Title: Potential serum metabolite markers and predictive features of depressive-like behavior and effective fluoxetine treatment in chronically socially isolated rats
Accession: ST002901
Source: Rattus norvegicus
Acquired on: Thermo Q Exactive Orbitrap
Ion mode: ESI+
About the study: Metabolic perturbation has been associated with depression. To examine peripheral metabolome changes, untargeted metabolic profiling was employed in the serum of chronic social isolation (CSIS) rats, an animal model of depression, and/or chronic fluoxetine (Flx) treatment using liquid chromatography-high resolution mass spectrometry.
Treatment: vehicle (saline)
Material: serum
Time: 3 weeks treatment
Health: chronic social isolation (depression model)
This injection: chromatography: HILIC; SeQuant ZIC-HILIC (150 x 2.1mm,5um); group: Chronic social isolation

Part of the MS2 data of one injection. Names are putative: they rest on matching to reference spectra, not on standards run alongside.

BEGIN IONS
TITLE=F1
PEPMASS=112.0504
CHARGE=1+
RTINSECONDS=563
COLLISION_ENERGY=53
52.0187 4 C3H2N+ loss of CH4N2O
67.0294 6 C3H3N2+ loss of CH3NO
68.0134 6 C3H2NO+ loss of CH4N2
69.0451 11 C3H5N2+ loss of HNCO
94.0403 7 C4H4N3+ loss of H2O
95.0243 51 C4H3N2O+ loss of NH3
112.0509 100 precursor
END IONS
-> C4H5N3O, seen as [M+H]+. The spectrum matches Cytosine, Nc1ccnc(=O)[nH]1 (MSI level 2). Stereochemistry is not determined.

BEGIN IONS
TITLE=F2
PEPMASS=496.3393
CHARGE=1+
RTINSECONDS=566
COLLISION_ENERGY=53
56.0500 18 C3H6N+
58.0656 12 C3H8N+
60.0812 56 C3H10N+
61.0846 8
71.0732 76
72.0765 12
86.0967 100 C5H12N+
87.0999 26
98.9845 85 H4O4P+
104.1073 61 C5H14NO+
105.1105 15
125.0002 56 C2H6O4P+
184.0739 53 C5H15NO4P+
185.0775 12
END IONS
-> Level 3: LPC 16:0 | C24H50NO7P | [M+H]+. The spectrum gives chain length, not branching or attachment site.

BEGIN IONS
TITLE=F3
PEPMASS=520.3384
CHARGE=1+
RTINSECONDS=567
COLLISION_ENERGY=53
55.0547 11 C4H7+
56.0500 18 C3H6N+
58.0656 13 C3H8N+
60.0812 53 C3H10N+
67.0546 5 C5H7+
71.0732 78
86.0967 100 C5H12N+
98.9845 81 H4O4P+
104.1073 51 C5H14NO+
125.0002 48 C2H6O4P+
184.0740 44 C5H15NO4P+
END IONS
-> Level 3: LPC 18:2 | C26H50NO7P | [M+H]+.

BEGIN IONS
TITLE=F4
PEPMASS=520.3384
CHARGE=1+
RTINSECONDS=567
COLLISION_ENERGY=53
56.0500 21 C3H6N+
58.0656 12 C3H8N+
60.0812 55 C3H10N+
67.0546 12 C5H7+
71.0732 78
72.0766 14
86.0967 100 C5H12N+
87.1001 20
98.9845 95 H4O4P+
104.1073 53 C5H14NO+
105.1106 11
125.0003 52 C2H6O4P+
184.0739 45 C5H15NO4P+
185.0779 11
END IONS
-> Lipid: LPC 18:2 (C26H50NO7P, [M+H]+).

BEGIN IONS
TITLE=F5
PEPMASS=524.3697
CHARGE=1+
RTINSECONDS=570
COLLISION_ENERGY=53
56.0500 19 C3H6N+
58.0656 11 C3H8N+
60.0812 57 C3H10N+
61.0846 8
71.0732 78
72.0765 8
86.0967 100 C5H12N+
87.1001 24
98.9845 90 H4O4P+
104.1073 52 C5H14NO+
105.1108 11
125.0003 56 C2H6O4P+
184.0742 45 C5H15NO4P+
185.0787 7
END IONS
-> Lipid: LPC 18:0 (C26H54NO7P, [M+H]+).

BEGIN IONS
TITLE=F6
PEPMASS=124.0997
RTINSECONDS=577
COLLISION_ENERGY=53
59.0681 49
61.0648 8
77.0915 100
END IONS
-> Unknown.

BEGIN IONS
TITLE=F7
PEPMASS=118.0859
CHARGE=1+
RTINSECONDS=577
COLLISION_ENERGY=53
55.0547 43 C4H7+ loss of CH5NO2
56.0499 9 C3H6N+ loss of C2H6O2
56.0581 7
57.0577 8
57.0614 7
58.0656 89 C3H8N+ loss of C2H4O2
72.0811 100 C4H10N+ loss of CH2O2
73.0842 15
74.0814 5
74.0878 17
91.0545 6
95.0494 8
102.0917 61
103.0544 19
END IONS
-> The ion is C5H12NO2+. Estimated probability 1.00.

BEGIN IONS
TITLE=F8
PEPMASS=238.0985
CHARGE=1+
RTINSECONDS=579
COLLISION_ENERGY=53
89.0389 10 C7H5+ loss of C6H12ClNO
99.0000 5 C5H4Cl+ loss of C8H13NO
115.0549 9 C9H7+ loss of C4H10ClNO
116.0623 7
125.0157 100 C7H6Cl+ chlorobenzyl
128.0626 12 C10H8+•
129.0702 7 C10H9+ loss of C3H8ClNO
163.0316 6 C10H8Cl+ loss of C3H9NO
179.0625 6
207.0582 4
220.0899 8
238.1002 20 precursor
END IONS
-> Putatively Ketamine (C13H16ClNO, [M+H]+): CNC1(c2ccccc2Cl)CCCCC1=O Isomers are not excluded.

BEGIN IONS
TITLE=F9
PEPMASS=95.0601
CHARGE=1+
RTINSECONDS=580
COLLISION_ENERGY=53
54.0344 100 C3H4N+ loss of C2H3N
55.0548 10 C4H7+ loss of CN2
END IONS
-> The ion is C5H7N2+. Estimated probability 0.97.

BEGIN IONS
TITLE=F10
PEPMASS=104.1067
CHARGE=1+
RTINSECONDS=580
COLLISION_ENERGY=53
58.0656 28 C3H8N+ dimethyliminium
59.0733 3
60.0813 43 C3H10N+ protonated trimethylamine
61.0110 4
104.1073 100 precursor
END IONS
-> [M]+ of C5H14NO: Choline, C[N+](C)(C)CCO. Likely class: Organonitrogen compounds. Estimated probability 0.92.
Structure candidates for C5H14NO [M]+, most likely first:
Choline, C[N+](C)(C)CCO (0.92)
something else (0.08)

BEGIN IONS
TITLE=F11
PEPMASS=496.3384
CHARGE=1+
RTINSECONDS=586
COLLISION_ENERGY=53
55.0548 6 C4H7+
56.0499 18 C3H6N+
58.0656 15 C3H8N+
60.0812 62 C3H10N+
71.0732 88
86.0967 100 C5H12N+
98.9845 76 H4O4P+
104.1073 87 C5H14NO+
125.0002 50 C2H6O4P+
184.0740 23 C5H15NO4P+
END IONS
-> The ion is C24H51NO7P+. Likely class: Glycerophospholipids. Estimated probability 1.00.

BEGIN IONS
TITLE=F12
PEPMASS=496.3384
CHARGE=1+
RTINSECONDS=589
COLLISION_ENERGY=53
56.0499 13 C3H6N+
57.0704 7 C4H9+
58.0657 9 C3H8N+
60.0812 44 C3H10N+
71.0732 70
86.0967 100 C5H12N+
91.9509 4
98.9845 71 H4O4P+
104.1073 55 C5H14NO+
125.0002 48 C2H6O4P+
184.0739 50 C5H15NO4P+
496.3410 88 precursor
END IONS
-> lysophosphatidylcholine; LPC 16:0; C24H50NO7P; [M+H]+.

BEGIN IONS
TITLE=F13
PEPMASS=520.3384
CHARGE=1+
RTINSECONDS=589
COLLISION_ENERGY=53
55.0547 10 C4H7+
56.0499 14 C3H6N+
58.0656 11 C3H8N+
60.0812 55 C3H10N+
67.0545 14 C5H7+
71.0732 86
81.0702 8 C6H9+
86.0967 100 C5H12N+
91.9514 8
98.9845 86 H4O4P+
104.1073 51 C5H14NO+
125.0002 50 C2H6O4P+
184.0738 52 C5H15NO4P+
520.3422 92 precursor
END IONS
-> lysophosphatidylcholine; LPC 18:2; C26H50NO7P; [M+H]+.

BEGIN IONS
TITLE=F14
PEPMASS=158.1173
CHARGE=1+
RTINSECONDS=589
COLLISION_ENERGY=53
55.0547 15 C4H7+ loss of C4H9NO2
56.0499 18 C3H6N+ loss of C5H10O2
58.0656 100 C3H8N+ loss of C5H8O2
59.0690 33
67.0546 27 C5H7+ loss of C3H9NO2
69.0700 11 C5H9+ loss of C3H7NO2
70.0655 14 C4H8N+ loss of C4H8O2
72.0810 25 C4H10N+ loss of C4H6O2
73.0845 33
98.0968 35 C6H12N+ loss of C2H4O2
100.1035 17
104.0596 12
112.1125 13 C7H14N+ loss of CH2O2
115.0542 27
END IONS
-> The ion is C8H16NO2+. Estimated probability 0.99.

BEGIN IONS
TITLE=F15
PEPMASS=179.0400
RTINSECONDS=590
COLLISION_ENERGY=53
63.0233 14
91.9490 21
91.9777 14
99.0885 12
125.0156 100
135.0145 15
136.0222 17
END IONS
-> Unknown.

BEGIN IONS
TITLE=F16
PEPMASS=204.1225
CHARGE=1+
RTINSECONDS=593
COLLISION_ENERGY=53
57.0340 5 C3H5O+ loss of C6H13NO3
60.0812 9 C3H10N+ protonated trimethylamine
85.0287 100 C4H5O2+ acylcarnitine marker
145.0497 4
204.1234 21 precursor
END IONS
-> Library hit: Acetylcarnitine; C9H17NO4; [M+H]+; CC(=O)OC(CC(=O)[O-])C[N+](C)(C)C. Lipid shorthand: CAR 2:0.

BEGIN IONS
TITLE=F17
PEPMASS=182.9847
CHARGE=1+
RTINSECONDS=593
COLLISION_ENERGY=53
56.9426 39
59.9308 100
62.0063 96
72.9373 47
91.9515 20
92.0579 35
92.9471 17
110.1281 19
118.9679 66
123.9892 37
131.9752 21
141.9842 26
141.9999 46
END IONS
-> Unknown.

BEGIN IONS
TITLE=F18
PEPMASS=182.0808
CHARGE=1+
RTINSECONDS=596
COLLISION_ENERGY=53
53.0392 5
65.0389 10 C5H5+ loss of C4H7NO3
91.0545 100 C7H7+ benzyl/tropylium
95.0494 40 C6H7O+ from *c1ccc(O)cc1
107.0494 13 C7H7O+ hydroxybenzyl
119.0496 22 C8H7O+ loss of CH5NO2
123.0444 22 C7H7O2+ loss of C2H5NO
136.0761 42 C8H10NO+ tyrosine immonium
147.0447 7 C9H7O2+ loss of H2O + NH3
165.0551 14 C9H9O3+ loss of NH3
END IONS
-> C9H11NO3, seen as [M+H]+. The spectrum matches Tyrosine, NC(Cc1ccc(O)cc1)C(=O)O (MSI level 2). Regioisomers cannot be ruled out by MS2.

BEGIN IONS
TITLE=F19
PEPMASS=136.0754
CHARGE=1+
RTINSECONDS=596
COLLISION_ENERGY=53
65.0389 18 C5H5+ loss of C3H5NO
91.0546 100 C7H7+ loss of CH3NO
107.0495 17 C7H7O+ loss of CH3N
119.0495 20 C8H7O+ loss of NH3
136.0761 20 precursor
END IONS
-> The ion is C8H10NO+. Likely class: Phenols. May be an in-source fragment. Estimated probability 1.00.

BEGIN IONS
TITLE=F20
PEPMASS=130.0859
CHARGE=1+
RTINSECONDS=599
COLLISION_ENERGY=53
56.0500 14 C3H6N+ loss of C3H6O2
84.0811 100 C5H10N+ loss of CH2O2
130.0867 16 precursor
END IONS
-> C6H12NO2+; most likely C6H11NO2 as [M+H]+. No structure assigned. Estimated probability 0.97.
Structure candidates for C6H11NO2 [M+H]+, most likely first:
Pipecolic acid, O=C(O)C1CCCCN1 (0.19)
cycloleucine, NC1(C(=O)O)CCCC1 (0.04)
N-Methyl-L-proline, CN1CCCC1C(=O)O (0.04)
something else (0.73)
